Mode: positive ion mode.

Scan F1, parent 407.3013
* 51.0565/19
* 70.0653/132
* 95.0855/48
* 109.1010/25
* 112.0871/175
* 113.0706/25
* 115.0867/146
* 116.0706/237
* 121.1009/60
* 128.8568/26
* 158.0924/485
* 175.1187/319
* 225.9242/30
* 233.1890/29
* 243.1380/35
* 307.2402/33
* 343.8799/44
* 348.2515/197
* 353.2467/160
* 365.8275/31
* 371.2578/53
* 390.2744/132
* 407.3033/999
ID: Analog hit: FA 20:3 amide of arginine | [M+H]+ | delta -56.0626 | -C4H8. (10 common, 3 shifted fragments) So [M+H]+ of C22H38N4O3. The formula is firmer than the structure. Retention 320 s.
Peak assignments: m/z 70.0653 C4H8N+; m/z 95.0855 C7H11+; m/z 109.1010 C8H13+; m/z 112.0871 C5H10N3+; m/z 113.0706 C5H9N2O+; m/z 115.0867 C5H11N2O+; m/z 116.0706 C5H10NO2+; m/z 121.1009 C9H13+; m/z 158.0924 C6H12N3O2+; m/z 175.1187 C6H15N4O2+; m/z 348.2515 C19H32N4O2+•; m/z 390.2744 C22H36N3O3+ (NH3 lost); m/z 407.3033 C22H39N4O3+ precursor

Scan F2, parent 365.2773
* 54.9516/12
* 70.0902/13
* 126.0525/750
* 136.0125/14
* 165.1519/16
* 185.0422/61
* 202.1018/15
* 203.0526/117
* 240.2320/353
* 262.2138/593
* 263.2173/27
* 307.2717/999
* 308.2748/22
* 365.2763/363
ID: [M+Na]+ of C19H38N2O3: Lauramidopropyl betaine, CCCCCCCCCCCC(=O)NCCC[N+](C)(C)CC(=O)[O-], or an isomer much like it. Estimated probability 0.94. Retention 322 s.
Peak assignments: m/z 126.0525 C4H9NNaO2+; m/z 240.2320 C15H30NO+; m/z 262.2138 C15H29NNaO+; m/z 307.2717 C17H36N2NaO+ (C2H2O2 lost); m/z 365.2763 C19H38N2NaO3+ precursor
Possible structures for C19H38N2O3 [M+Na]+ (probability): Lauramidopropyl betaine, CCCCCCCCCCCC(=O)NCCC[N+](C)(C)CC(=O)[O-]: 0.94; none of these: 0.06

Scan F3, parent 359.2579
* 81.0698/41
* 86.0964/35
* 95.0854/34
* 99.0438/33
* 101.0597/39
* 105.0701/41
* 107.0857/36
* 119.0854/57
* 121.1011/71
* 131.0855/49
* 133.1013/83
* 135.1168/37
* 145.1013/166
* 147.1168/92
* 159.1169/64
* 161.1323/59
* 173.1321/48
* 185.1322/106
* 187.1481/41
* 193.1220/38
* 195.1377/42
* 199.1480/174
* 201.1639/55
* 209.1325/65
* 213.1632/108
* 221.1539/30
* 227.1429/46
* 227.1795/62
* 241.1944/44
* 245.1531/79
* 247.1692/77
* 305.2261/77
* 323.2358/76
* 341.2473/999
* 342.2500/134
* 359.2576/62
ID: Ion formula C23H35O3+; adduct and structure open. Likely class: Steroids and steroid derivatives. Estimated probability 1.00. Retention 324 s.
Peak assignments: m/z 81.0698 C6H9+; m/z 105.0701 C8H9+; m/z 119.0854 C9H11+; m/z 121.1011 C9H13+; m/z 131.0855 C10H11+; m/z 133.1013 C10H13+; m/z 145.1013 C11H13+; m/z 147.1168 C11H15+; m/z 159.1169 C12H15+; m/z 161.1323 C12H17+; m/z 173.1321 C13H17+; m/z 185.1322 C14H17+; m/z 187.1481 C14H19+; m/z 195.1377 C12H19O2+; m/z 199.1480 C15H19+; m/z 201.1639 C15H21+; m/z 213.1632 C16H21+; m/z 227.1429 C16H19O+; m/z 227.1795 C17H23+; m/z 241.1944 C18H25+; m/z 245.1531 C16H21O2+; m/z 247.1692 C16H23O2+; m/z 305.2261 C23H29+ (3 H2O lost); m/z 341.2473 C23H33O2+ (H2O lost); m/z 359.2576 C23H35O3+ precursor

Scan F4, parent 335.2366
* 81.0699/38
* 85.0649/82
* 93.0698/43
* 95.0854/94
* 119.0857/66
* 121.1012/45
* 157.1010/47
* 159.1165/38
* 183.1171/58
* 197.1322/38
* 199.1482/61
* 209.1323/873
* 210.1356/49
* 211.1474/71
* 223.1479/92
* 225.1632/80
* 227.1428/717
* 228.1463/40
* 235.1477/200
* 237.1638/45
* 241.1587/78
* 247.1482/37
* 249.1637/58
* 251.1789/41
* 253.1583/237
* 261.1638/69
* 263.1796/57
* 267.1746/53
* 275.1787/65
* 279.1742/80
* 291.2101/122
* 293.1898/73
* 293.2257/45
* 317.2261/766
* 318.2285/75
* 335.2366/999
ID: Best ion formula, uncertain: C24H31O+. May be an in-source fragment. Estimated probability 0.85. Retention 312 s.
Peak assignments: m/z 81.0699 C6H9+; m/z 85.0649 C5H9O+; m/z 93.0698 C7H9+; m/z 95.0854 C7H11+; m/z 119.0857 C9H11+; m/z 121.1012 C9H13+; m/z 157.1010 C12H13+; m/z 159.1165 C12H15+; m/z 183.1171 C14H15+; m/z 197.1322 C15H17+; m/z 199.1482 C15H19+; m/z 209.1323 C16H17+; m/z 211.1474 C16H19+; m/z 223.1479 C17H19+; m/z 225.1632 C17H21+; m/z 227.1428 C16H19O+; m/z 235.1477 C18H19+; m/z 237.1638 C18H21+ (C6H10O lost); m/z 241.1587 C17H21O+ (C7H10 lost); m/z 247.1482 C19H19+ (C5H12O lost); m/z 249.1637 C19H21+ (C5H10O lost); m/z 251.1789 C19H23+ (C5H8O lost); m/z 253.1583 C18H21O+ (C6H10 lost); m/z 261.1638 C20H21+ (C4H10O lost); m/z 263.1796 C20H23+ (C4H8O lost); m/z 267.1746 C19H23O+ (C5H8 lost); m/z 275.1787 C21H23+ (C3H8O lost); m/z 279.1742 C20H23O+ (C4H8 lost); m/z 291.2101 C22H27+ (C2H4O lost); m/z 293.1898 C21H25O+ (C3H6 lost); m/z 293.2257 C22H29+ (C2H2O lost); m/z 317.2261 C24H29+ (H2O lost); m/z 335.2366 C24H31O+ precursor

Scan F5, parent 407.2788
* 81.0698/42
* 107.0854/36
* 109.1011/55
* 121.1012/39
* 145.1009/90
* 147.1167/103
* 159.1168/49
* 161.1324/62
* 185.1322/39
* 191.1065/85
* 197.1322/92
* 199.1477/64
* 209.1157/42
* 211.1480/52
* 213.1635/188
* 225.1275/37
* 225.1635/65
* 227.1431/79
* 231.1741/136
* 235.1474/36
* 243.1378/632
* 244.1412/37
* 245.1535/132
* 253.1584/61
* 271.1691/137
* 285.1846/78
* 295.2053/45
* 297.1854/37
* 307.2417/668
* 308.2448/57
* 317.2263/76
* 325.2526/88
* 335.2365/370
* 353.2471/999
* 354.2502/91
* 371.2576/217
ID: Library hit: 3-alpha-7-beta-12-keto; C24H38O5; [M+H]+; CC(CCC(=O)O)C1CCC2C3C(O)CC4CC(O)CCC4(C)C3CC(=O)C12C. Retention 314 s.
Peak assignments: m/z 81.0698 C6H9+; m/z 107.0854 C8H11+; m/z 109.1011 C8H13+; m/z 121.1012 C9H13+; m/z 145.1009 C11H13+; m/z 147.1167 C11H15+; m/z 159.1168 C12H15+; m/z 161.1324 C12H17+; m/z 185.1322 C14H17+; m/z 191.1065 C12H15O2+; m/z 197.1322 C15H17+; m/z 199.1477 C15H19+; m/z 211.1480 C16H19+; m/z 213.1635 C16H21+; m/z 231.1741 C16H23O+; m/z 245.1535 C16H21O2+; m/z 295.2053 C21H27O+; m/z 307.2417 C23H31+; m/z 317.2263 C24H29+ (H10O5 lost); m/z 325.2526 C23H33O+ (CH6O4 lost); m/z 335.2365 C24H31O+ (H8O4 lost); m/z 353.2471 C24H33O2+ (3 H2O lost); m/z 371.2576 C24H35O3+ (2 H2O lost)

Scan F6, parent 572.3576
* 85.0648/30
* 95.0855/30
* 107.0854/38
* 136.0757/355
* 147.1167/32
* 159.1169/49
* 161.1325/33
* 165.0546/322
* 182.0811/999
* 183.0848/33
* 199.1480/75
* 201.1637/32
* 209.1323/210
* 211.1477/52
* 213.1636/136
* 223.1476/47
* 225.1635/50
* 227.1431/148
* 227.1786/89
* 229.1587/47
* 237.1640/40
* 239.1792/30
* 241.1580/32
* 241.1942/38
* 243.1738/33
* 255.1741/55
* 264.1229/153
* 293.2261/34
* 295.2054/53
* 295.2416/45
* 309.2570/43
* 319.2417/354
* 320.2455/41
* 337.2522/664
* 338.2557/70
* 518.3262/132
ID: C33H49NO7, seen as [M+H]+. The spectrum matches Tyr-CA, CC(CCC(=O)NC(Cc1ccc(O)cc1)C(=O)O)C1CCC2C3C(O)CC4CC(O)CCC4(C)C3CC(O)C12C (MSI level 2). Retention 313 s.
Peak assignments: m/z 107.0854 C8H11+; m/z 136.0757 C8H10NO+ tyrosine immonium; m/z 147.1167 C11H15+; m/z 159.1169 C12H15+; m/z 161.1325 C12H17+; m/z 165.0546 C9H9O3+ from *C(Cc1ccc(O)cc1)C(=O)O; m/z 182.0811 C9H12NO3+ from *NC(Cc1ccc(O)cc1)C(=O)O; m/z 199.1480 C15H19+; m/z 201.1637 C15H21+; m/z 209.1323 C16H17+; m/z 211.1477 C16H19+; m/z 213.1636 C16H21+; m/z 223.1476 C17H19+; m/z 225.1635 C17H21+; m/z 227.1431 C16H19O+; m/z 227.1786 C17H23+; m/z 229.1587 C16H21O+; m/z 237.1640 C18H21+; m/z 239.1792 C18H23+; m/z 241.1580 C17H21O+; m/z 241.1942 C18H25+; m/z 243.1738 C17H23O+; m/z 255.1741 C18H23O+; m/z 264.1229 C14H18NO4+ from *C(C)CCC(=O)NC(Cc1ccc(O)cc1)C(=O)O; m/z 293.2261 C22H29+; m/z 295.2054 C21H27O+; m/z 295.2416 C22H31+; m/z 309.2570 C23H33+; m/z 319.2417 C24H31+; m/z 337.2522 C24H33O+; m/z 518.3262 C33H44NO4+ (3 H2O lost)

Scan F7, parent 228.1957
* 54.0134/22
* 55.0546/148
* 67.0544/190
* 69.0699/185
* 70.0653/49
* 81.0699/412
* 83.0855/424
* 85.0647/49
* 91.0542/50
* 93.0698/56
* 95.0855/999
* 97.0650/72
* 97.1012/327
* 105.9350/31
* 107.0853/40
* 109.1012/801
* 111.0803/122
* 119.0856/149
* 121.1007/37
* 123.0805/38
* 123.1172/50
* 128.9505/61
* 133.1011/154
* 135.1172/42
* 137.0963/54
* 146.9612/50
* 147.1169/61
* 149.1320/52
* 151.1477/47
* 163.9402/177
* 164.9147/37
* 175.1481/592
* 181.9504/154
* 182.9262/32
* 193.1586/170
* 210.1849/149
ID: Ion formula C13H26NO2+; adduct and structure open. Estimated probability 1.00. Retention 321 s.
Peak assignments: m/z 55.0546 C4H7+; m/z 67.0544 C5H7+; m/z 69.0699 C5H9+; m/z 70.0653 C4H8N+; m/z 81.0699 C6H9+; m/z 83.0855 C6H11+; m/z 85.0647 C5H9O+; m/z 91.0542 C7H7+; m/z 93.0698 C7H9+; m/z 95.0855 C7H11+; m/z 97.0650 C6H9O+; m/z 97.1012 C7H13+; m/z 109.1012 C8H13+; m/z 111.0803 C7H11O+; m/z 119.0856 C9H11+; m/z 123.1172 C9H15+; m/z 133.1011 C10H13+ (C3H13NO2 lost); m/z 135.1172 C10H15+ (C3H11NO2 lost); m/z 147.1169 C11H15+ (C2H11NO2 lost); m/z 149.1320 C11H17+ (C2H9NO2 lost); m/z 151.1477 C11H19+ (C2H7NO2 lost); m/z 175.1481 C13H19+ (2 H2O + NH3 lost); m/z 193.1586 C13H21O+ (H2O + NH3 lost); m/z 210.1849 C13H24NO+ (H2O lost)

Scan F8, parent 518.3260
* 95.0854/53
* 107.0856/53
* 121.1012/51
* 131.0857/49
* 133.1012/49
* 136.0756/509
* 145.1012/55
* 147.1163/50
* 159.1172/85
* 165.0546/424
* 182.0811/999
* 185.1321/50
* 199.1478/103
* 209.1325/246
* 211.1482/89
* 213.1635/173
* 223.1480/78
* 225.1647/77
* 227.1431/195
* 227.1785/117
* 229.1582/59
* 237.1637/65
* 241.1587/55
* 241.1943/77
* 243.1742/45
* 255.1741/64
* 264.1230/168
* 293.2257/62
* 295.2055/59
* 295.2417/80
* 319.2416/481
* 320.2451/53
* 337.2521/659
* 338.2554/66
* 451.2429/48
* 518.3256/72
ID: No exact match. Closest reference: Tyr-DCA, CC(CCC(=O)NC(Cc1ccc(O)cc1)C(=O)O)C1CCC2C3CCC4CC(O)CCC4(C)C3CC(O)C12C ([M+H-2H2O]+ 520.3421), shifted by -2.0157 (-H2). (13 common, 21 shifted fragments) Ion formula C33H44NO4+. The formula is firmer than the structure. Retention 315 s.
Peak assignments: m/z 95.0854 C7H11+; m/z 107.0856 C8H11+; m/z 121.1012 C9H13+; m/z 131.0857 C10H11+; m/z 133.1012 C10H13+; m/z 136.0756 C8H10NO+; m/z 145.1012 C11H13+; m/z 147.1163 C11H15+; m/z 159.1172 C12H15+; m/z 165.0546 C9H9O3+; m/z 182.0811 C9H12NO3+; m/z 185.1321 C14H17+; m/z 199.1478 C15H19+; m/z 209.1325 C16H17+; m/z 211.1482 C16H19+; m/z 213.1635 C16H21+; m/z 223.1480 C17H19+; m/z 225.1647 C17H21+; m/z 227.1431 C16H19O+; m/z 227.1785 C17H23+; m/z 229.1582 C16H21O+; m/z 237.1637 C18H21+; m/z 241.1587 C17H21O+; m/z 241.1943 C18H25+; m/z 243.1742 C17H23O+; m/z 264.1230 C14H18NO4+; m/z 295.2055 C21H27O+; m/z 319.2416 C24H31+; m/z 337.2521 C24H33O+; m/z 518.3256 C33H44NO4+ precursor

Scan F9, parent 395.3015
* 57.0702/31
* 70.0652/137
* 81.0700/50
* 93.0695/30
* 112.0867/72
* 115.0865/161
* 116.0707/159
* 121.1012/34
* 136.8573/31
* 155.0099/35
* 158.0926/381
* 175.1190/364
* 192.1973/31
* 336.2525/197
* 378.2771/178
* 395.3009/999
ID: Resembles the [M+NH4]+ spectrum of a known compound (CCCCCCCCCCC(=O)NC(Cc1c[nH]cn1)C(=O)O, m/z 341.2547); the precursor differs by +C4H6. 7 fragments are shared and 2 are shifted. Formula C21H35N3O3, [M+NH4]+. The scaffold is a hypothesis. Retention 323 s.
Peak assignments: m/z 70.0652 C4H8N+; m/z 81.0700 C6H9+; m/z 112.0867 C5H10N3+; m/z 115.0865 C5H11N2O+; m/z 116.0707 C5H10NO2+; m/z 158.0926 C6H12N3O2+; m/z 175.1190 C6H15N4O2+; m/z 336.2525 C20H34NO3+ (CH5N3 lost); m/z 395.3009 C21H39N4O3+ precursor

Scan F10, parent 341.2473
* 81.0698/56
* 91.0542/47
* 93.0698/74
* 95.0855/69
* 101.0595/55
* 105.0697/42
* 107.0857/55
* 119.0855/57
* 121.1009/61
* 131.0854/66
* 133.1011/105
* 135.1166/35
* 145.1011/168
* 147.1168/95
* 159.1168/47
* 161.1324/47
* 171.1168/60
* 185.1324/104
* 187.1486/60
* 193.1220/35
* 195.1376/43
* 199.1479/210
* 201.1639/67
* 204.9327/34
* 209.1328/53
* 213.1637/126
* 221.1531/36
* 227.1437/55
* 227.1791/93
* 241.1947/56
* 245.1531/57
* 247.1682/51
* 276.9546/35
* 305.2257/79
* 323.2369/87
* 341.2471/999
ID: Ion formula C23H33O2+; adduct and structure open. Estimated probability 0.99. Retention 325 s.
Peak assignments: m/z 81.0698 C6H9+; m/z 91.0542 C7H7+; m/z 93.0698 C7H9+; m/z 95.0855 C7H11+; m/z 101.0595 C5H9O2+; m/z 105.0697 C8H9+; m/z 107.0857 C8H11+; m/z 119.0855 C9H11+; m/z 121.1009 C9H13+; m/z 131.0854 C10H11+; m/z 133.1011 C10H13+; m/z 135.1166 C10H15+; m/z 145.1011 C11H13+; m/z 147.1168 C11H15+; m/z 159.1168 C12H15+; m/z 161.1324 C12H17+; m/z 171.1168 C13H15+; m/z 185.1324 C14H17+; m/z 187.1486 C14H19+; m/z 193.1220 C12H17O2+; m/z 195.1376 C12H19O2+; m/z 199.1479 C15H19+; m/z 201.1639 C15H21+; m/z 209.1328 C16H17+; m/z 213.1637 C16H21+; m/z 221.1531 C14H21O2+; m/z 227.1437 C16H19O+; m/z 227.1791 C17H23+; m/z 241.1947 C18H25+; m/z 245.1531 C16H21O2+ (C7H12 lost); m/z 305.2257 C23H29+ (2 H2O lost); m/z 323.2369 C23H31O+ (H2O lost); m/z 341.2471 C23H33O2+ precursor

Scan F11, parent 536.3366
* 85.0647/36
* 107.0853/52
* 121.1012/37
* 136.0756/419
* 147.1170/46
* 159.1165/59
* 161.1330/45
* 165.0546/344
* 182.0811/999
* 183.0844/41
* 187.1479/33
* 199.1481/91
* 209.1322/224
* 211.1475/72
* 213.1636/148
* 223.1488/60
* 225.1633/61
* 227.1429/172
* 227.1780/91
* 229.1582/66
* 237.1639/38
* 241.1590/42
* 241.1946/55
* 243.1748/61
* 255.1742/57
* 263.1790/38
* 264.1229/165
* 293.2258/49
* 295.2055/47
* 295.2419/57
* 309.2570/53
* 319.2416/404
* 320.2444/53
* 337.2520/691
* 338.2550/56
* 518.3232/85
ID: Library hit: Tyr-CA; C33H49NO7; [M+H-2H2O]+; CC(CCC(=O)NC(Cc1ccc(O)cc1)C(=O)O)C1CCC2C3C(O)CC4CC(O)CCC4(C)C3CC(O)C12C. Retention 315 s.
Peak assignments: m/z 136.0756 C8H10NO+ tyrosine immonium; m/z 147.1170 C11H15+; m/z 159.1165 C12H15+; m/z 161.1330 C12H17+; m/z 165.0546 C9H9O3+ from *C(Cc1ccc(O)cc1)C(=O)O; m/z 182.0811 C9H12NO3+ from *NC(Cc1ccc(O)cc1)C(=O)O; m/z 187.1479 C14H19+; m/z 199.1481 C15H19+; m/z 209.1322 C16H17+; m/z 211.1475 C16H19+; m/z 213.1636 C16H21+; m/z 223.1488 C17H19+; m/z 225.1633 C17H21+; m/z 227.1429 C16H19O+; m/z 229.1582 C16H21O+; m/z 237.1639 C18H21+; m/z 241.1946 C18H25+; m/z 243.1748 C17H23O+; m/z 255.1742 C18H23O+; m/z 263.1790 C20H23+; m/z 264.1229 C14H18NO4+ from *C(C)CCC(=O)NC(Cc1ccc(O)cc1)C(=O)O; m/z 293.2258 C22H29+; m/z 295.2055 C21H27O+; m/z 295.2419 C22H31+; m/z 309.2570 C23H33+; m/z 319.2416 C24H31+; m/z 337.2520 C24H33O+

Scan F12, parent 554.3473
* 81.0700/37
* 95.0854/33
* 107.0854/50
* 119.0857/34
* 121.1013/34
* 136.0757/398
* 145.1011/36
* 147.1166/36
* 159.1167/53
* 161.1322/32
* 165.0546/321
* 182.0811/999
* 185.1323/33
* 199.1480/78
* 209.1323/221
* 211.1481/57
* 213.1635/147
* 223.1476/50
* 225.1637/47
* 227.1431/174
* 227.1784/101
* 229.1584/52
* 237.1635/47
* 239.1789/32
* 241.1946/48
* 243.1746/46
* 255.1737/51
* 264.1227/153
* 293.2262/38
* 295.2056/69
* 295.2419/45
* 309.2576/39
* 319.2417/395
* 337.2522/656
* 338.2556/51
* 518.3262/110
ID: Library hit: Tyr-CA; C33H49NO7; [M+H-H2O]+; CC(CCC(=O)NC(Cc1ccc(O)cc1)C(=O)O)C1CCC2C3C(O)CC4CC(O)CCC4(C)C3CC(O)C12C. Retention 314 s.
Peak assignments: m/z 81.0700 C6H9+; m/z 95.0854 C7H11+; m/z 107.0854 C8H11+; m/z 119.0857 C9H11+; m/z 121.1013 C9H13+; m/z 136.0757 C8H10NO+ tyrosine immonium; m/z 145.1011 C11H13+; m/z 147.1166 C11H15+; m/z 159.1167 C12H15+; m/z 161.1322 C12H17+; m/z 165.0546 C9H9O3+ from *C(Cc1ccc(O)cc1)C(=O)O; m/z 182.0811 C9H12NO3+ from *NC(Cc1ccc(O)cc1)C(=O)O; m/z 185.1323 C14H17+; m/z 199.1480 C15H19+; m/z 209.1323 C16H17+; m/z 211.1481 C16H19+; m/z 213.1635 C16H21+; m/z 223.1476 C17H19+; m/z 225.1637 C17H21+; m/z 227.1431 C16H19O+; m/z 227.1784 C17H23+; m/z 229.1584 C16H21O+; m/z 237.1635 C18H21+; m/z 241.1946 C18H25+; m/z 243.1746 C17H23O+; m/z 255.1737 C18H23O+; m/z 264.1227 C14H18NO4+ from *C(C)CCC(=O)NC(Cc1ccc(O)cc1)C(=O)O; m/z 293.2262 C22H29+; m/z 295.2056 C21H27O+; m/z 295.2419 C22H31+; m/z 309.2576 C23H33+; m/z 319.2417 C24H31+; m/z 337.2522 C24H33O+; m/z 518.3262 C33H44NO4+ (2 H2O lost)

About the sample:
Study organism: Mammalia
Mass spectrometer: Q Exactive
Study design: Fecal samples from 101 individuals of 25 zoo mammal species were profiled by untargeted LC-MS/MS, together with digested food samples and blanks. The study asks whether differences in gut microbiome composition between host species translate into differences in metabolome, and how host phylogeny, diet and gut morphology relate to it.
Extract: 50% methanol
Method: LC-MS/MS, Q Exactive, DDA
Material: in vitro digested food
Dataset: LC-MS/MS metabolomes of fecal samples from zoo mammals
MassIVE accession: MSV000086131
